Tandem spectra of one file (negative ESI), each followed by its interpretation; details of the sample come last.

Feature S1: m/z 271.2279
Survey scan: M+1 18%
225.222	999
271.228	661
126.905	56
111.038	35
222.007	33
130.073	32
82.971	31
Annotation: The ion is C16H31O3-. Retention time: 6.0 min. Energy setting: 30.
Peak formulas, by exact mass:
  225.222 C15H29O- loss of CH2O2
  271.228 C16H31O3- (precursor)

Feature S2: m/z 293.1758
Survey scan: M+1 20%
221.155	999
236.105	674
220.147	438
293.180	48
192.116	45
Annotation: Formula only (level 4): ion C17H25O4-; adduct uncertain. Retention time: 5.9 min. Energy setting: 30.
Peak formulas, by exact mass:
  220.147 C14H20O2-•
  221.155 C14H21O2- loss of C3H4O2
  236.105 C13H16O4-•

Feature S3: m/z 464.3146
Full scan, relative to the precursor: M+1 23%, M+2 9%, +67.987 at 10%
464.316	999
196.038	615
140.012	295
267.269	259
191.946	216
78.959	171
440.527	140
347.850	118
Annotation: The ion is C23H47NO6P-. Retention time: 6.3 min. Energy setting: 30.
Peak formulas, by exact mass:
  78.959 O3P-
  140.012 C2H7NO4P-
  196.038 C5H11NO5P-
  267.269 C18H35O-
  464.316 C23H47NO6P- (precursor)

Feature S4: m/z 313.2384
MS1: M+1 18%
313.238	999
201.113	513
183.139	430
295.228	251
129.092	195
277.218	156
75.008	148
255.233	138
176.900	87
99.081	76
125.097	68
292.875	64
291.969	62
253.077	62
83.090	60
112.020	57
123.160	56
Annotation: The ion is C18H33O4-. Retention time: 6.3 min. Energy setting: 30.
Peak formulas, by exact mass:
  75.008 C2H3O3-
  99.081 C6H11O-
  125.097 C8H13O-
  129.092 C7H13O2-
  183.139 C11H19O2-
  201.113 C10H17O4-
  255.233 C16H31O2- loss of C2H2O2
  277.218 C18H29O2- loss of 2 H2O
  295.228 C18H31O3- loss of H2O
  313.238 C18H33O4- (precursor)

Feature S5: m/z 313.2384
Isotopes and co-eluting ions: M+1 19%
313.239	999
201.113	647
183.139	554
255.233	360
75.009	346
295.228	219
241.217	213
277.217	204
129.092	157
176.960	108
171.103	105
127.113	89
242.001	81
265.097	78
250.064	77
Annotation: The ion is C18H33O4-. Class: Fatty Acyls. Retention time: 6.0 min. Energy setting: 30.
Peak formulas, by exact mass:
  75.009 C2H3O3-
  127.113 C8H15O-
  129.092 C7H13O2-
  171.103 C9H15O3-
  183.139 C11H19O2-
  201.113 C10H17O4-
  241.217 C15H29O2- loss of C3H4O2
  255.233 C16H31O2- loss of C2H2O2
  277.217 C18H29O2- loss of 2 H2O
  295.228 C18H31O3- loss of H2O
  313.239 C18H33O4- (precursor)

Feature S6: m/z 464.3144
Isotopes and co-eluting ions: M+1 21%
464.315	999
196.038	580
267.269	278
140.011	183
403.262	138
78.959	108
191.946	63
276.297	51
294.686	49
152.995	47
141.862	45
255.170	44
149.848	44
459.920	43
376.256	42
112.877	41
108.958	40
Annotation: The ion is C23H47NO6P-. Class: Glycerophospholipids. Retention time: 6.2 min. Energy setting: 30.
Peak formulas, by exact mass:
  78.959 O3P-
  140.011 C2H7NO4P-
  152.995 C3H6O5P-
  196.038 C5H11NO5P-
  267.269 C18H35O-
  403.262 C21H40O5P- loss of C2H7NO
  464.315 C23H47NO6P- (precursor)

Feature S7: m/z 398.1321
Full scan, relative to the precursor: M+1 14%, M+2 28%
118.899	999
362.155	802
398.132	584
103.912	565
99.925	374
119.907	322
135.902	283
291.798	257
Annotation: Not annotated. Retention time: 6.0 min. Energy setting: 30.

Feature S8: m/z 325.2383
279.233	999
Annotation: The ion is C19H33O4-. Retention time: 6.2 min. Energy setting: 30.
Peak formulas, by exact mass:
  279.233 C18H31O2- loss of CH2O2

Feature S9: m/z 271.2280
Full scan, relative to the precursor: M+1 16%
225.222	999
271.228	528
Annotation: The ion is C16H31O3-. Retention time: 5.8 min. Energy setting: 30.
Peak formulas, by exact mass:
  225.222 C15H29O- loss of CH2O2
  271.228 C16H31O3- (precursor)

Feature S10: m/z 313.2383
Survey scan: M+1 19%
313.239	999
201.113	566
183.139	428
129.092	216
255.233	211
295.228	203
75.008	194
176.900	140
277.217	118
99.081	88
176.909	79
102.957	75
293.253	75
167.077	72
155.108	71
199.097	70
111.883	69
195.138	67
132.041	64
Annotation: The ion is C18H33O4-. Class: Fatty Acyls. Retention time: 6.2 min. Energy setting: 30.
Peak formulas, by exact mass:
  75.008 C2H3O3-
  99.081 C6H11O-
  129.092 C7H13O2-
  155.108 C9H15O2-
  183.139 C11H19O2-
  195.138 C12H19O2-
  199.097 C10H15O4-
  201.113 C10H17O4-
  255.233 C16H31O2- loss of C2H2O2
  277.217 C18H29O2- loss of 2 H2O
  295.228 C18H31O3- loss of H2O
  313.239 C18H33O4- (precursor)

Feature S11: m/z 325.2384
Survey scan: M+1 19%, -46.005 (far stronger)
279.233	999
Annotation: The ion is C19H33O4-. Retention time: 6.0 min. Energy setting: 30.
Peak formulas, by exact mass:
  279.233 C18H31O2- loss of CH2O2

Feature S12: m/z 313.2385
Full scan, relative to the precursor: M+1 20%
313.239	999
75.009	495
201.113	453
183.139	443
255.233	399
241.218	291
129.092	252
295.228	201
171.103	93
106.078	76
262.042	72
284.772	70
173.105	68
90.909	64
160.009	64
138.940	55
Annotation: The ion is C18H33O4-. Retention time: 5.8 min. Energy setting: 30.
Peak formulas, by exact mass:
  75.009 C2H3O3-
  106.078 C8H10-•
  129.092 C7H13O2-
  171.103 C9H15O3-
  183.139 C11H19O2-
  201.113 C10H17O4-
  241.218 C15H29O2- loss of C3H4O2
  255.233 C16H31O2- loss of C2H2O2
  295.228 C18H31O3- loss of H2O
  313.239 C18H33O4- (precursor)

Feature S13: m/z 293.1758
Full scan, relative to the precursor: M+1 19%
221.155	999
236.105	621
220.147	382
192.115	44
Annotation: Formula only (level 4): ion C17H25O4-; adduct uncertain. Retention time: 6.4 min. Energy setting: 30.
Peak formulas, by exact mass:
  220.147 C14H20O2-•
  221.155 C14H21O2- loss of C3H4O2
  236.105 C13H16O4-•

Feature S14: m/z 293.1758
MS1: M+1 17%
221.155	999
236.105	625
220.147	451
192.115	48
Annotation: Formula only (level 4): ion C17H25O4-; adduct uncertain. Retention time: 6.1 min. Energy setting: 30.
Peak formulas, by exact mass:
  220.147 C14H20O2-•
  221.155 C14H21O2- loss of C3H4O2
  236.105 C13H16O4-•

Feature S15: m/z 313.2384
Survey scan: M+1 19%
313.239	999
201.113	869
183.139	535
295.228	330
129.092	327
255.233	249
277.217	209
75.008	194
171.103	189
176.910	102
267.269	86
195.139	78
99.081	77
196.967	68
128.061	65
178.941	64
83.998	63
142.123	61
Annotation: The ion is C18H33O4-. Class: Fatty Acyls. Retention time: 6.4 min. Energy setting: 30.
Peak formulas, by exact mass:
  75.008 C2H3O3-
  99.081 C6H11O-
  129.092 C7H13O2-
  171.103 C9H15O3-
  183.139 C11H19O2-
  195.139 C12H19O2-
  201.113 C10H17O4-
  255.233 C16H31O2- loss of C2H2O2
  277.217 C18H29O2- loss of 2 H2O
  295.228 C18H31O3- loss of H2O
  313.239 C18H33O4- (precursor)

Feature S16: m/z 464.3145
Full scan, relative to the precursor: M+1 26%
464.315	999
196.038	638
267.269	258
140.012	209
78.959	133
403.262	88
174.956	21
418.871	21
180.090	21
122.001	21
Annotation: The ion is C23H47NO6P-. Retention time: 6.1 min. Energy setting: 30.
Peak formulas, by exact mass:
  78.959 O3P-
  140.012 C2H7NO4P-
  196.038 C5H11NO5P-
  267.269 C18H35O-
  403.262 C21H40O5P- loss of C2H7NO
  464.315 C23H47NO6P- (precursor)

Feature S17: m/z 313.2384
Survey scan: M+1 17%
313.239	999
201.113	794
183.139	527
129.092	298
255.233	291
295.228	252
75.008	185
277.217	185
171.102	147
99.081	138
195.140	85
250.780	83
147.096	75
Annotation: The ion is C18H33O4-. Retention time: 6.1 min. Energy setting: 30.
Peak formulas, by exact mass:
  75.008 C2H3O3-
  99.081 C6H11O-
  129.092 C7H13O2-
  171.102 C9H15O3-
  183.139 C11H19O2-
  201.113 C10H17O4-
  255.233 C16H31O2- loss of C2H2O2
  277.217 C18H29O2- loss of 2 H2O
  295.228 C18H31O3- loss of H2O
  313.239 C18H33O4- (precursor)

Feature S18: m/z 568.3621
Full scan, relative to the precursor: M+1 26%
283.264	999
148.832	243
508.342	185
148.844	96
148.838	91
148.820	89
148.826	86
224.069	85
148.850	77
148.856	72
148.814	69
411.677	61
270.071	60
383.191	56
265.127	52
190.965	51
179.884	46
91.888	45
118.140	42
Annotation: lysophosphatidylcholine; LPC 18:0; C26H54NO7P; [M+HCOO]-. The spectrum gives chain length, not branching or attachment site. Retention time: 5.8 min. Energy setting: 30.
Peak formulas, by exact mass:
  224.069 C7H15NO5P-
  283.264 C18H35O2-
  508.342 C25H51NO7P- loss of C2H4O2

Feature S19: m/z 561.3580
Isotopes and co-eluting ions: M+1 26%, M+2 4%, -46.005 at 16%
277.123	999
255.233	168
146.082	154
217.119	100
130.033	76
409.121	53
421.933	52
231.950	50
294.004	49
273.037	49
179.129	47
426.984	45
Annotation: The ion is C28H53N2O7S-. Retention time: 6.5 min. Energy setting: 30.
Peak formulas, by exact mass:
  130.033 C5H8NOS-
  146.082 C6H12NO3-
  179.129 C8H19O4-
  217.119 C9H17N2O4-
  255.233 C16H31O2-

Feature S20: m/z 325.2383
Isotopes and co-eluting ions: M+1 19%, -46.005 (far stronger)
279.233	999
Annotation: The ion is C19H33O4-. Retention time: 6.1 min. Energy setting: 30.
Peak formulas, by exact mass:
  279.233 C18H31O2- loss of CH2O2

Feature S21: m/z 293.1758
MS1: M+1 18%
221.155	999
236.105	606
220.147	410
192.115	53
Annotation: Level 4: C17H25O4-. Retention time: 6.3 min. Energy setting: 30.
Peak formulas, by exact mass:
  220.147 C14H20O2-•
  221.155 C14H21O2- loss of C3H4O2
  236.105 C13H16O4-•

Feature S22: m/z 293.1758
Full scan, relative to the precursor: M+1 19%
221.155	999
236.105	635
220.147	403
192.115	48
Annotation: Precursor ion composition C17H25O4-; no structure assigned. Retention time: 6.0 min. Energy setting: 30.
Peak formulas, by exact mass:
  220.147 C14H20O2-•
  221.155 C14H21O2- loss of C3H4O2
  236.105 C13H16O4-•

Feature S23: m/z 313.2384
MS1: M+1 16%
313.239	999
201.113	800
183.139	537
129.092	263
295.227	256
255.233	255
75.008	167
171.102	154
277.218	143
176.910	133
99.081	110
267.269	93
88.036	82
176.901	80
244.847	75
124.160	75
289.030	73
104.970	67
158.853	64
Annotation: The ion is C18H33O4-. Retention time: 6.5 min. Energy setting: 30.
Peak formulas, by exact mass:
  75.008 C2H3O3-
  99.081 C6H11O-
  129.092 C7H13O2-
  171.102 C9H15O3-
  183.139 C11H19O2-
  201.113 C10H17O4-
  255.233 C16H31O2- loss of C2H2O2
  277.218 C18H29O2- loss of 2 H2O
  295.227 C18H31O3- loss of H2O
  313.239 C18H33O4- (precursor)

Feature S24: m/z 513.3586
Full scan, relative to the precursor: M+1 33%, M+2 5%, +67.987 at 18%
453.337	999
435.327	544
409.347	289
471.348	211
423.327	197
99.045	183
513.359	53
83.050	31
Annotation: Tentative composition C32H49O5-. Retention time: 5.9 min. Energy setting: 30.
Peak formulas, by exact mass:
  99.045 C5H7O2-
  409.347 C29H45O-
  423.327 C29H43O2- loss of C3H6O3
  435.327 C30H43O2- loss of C2H6O3
  453.337 C30H45O3- loss of C2H4O2
  471.348 C30H47O4- loss of C2H2O
  513.359 C32H49O5- (precursor)

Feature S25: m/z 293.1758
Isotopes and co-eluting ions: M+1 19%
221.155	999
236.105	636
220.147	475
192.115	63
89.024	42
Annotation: Precursor ion composition C17H25O4-; no structure assigned. Retention time: 6.5 min. Energy setting: 30.
Peak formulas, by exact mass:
  89.024 C3H5O3-
  220.147 C14H20O2-•
  221.155 C14H21O2- loss of C3H4O2
  236.105 C13H16O4-•

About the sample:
Source: Helicoverpa armigera
Mass spectrometer: Thermo Fusion Tribrid Orbitrap
Preparation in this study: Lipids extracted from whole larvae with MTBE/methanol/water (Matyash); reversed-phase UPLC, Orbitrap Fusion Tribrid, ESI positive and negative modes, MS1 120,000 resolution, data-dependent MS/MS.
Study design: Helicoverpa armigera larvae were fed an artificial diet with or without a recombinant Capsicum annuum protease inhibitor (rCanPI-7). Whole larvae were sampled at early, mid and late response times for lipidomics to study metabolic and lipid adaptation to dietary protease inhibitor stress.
Method: negative mode
Treatment: artificial diet (control)
Time: mid response (12-24 h)
Medium: artificial diet
Material: whole larvae
Study: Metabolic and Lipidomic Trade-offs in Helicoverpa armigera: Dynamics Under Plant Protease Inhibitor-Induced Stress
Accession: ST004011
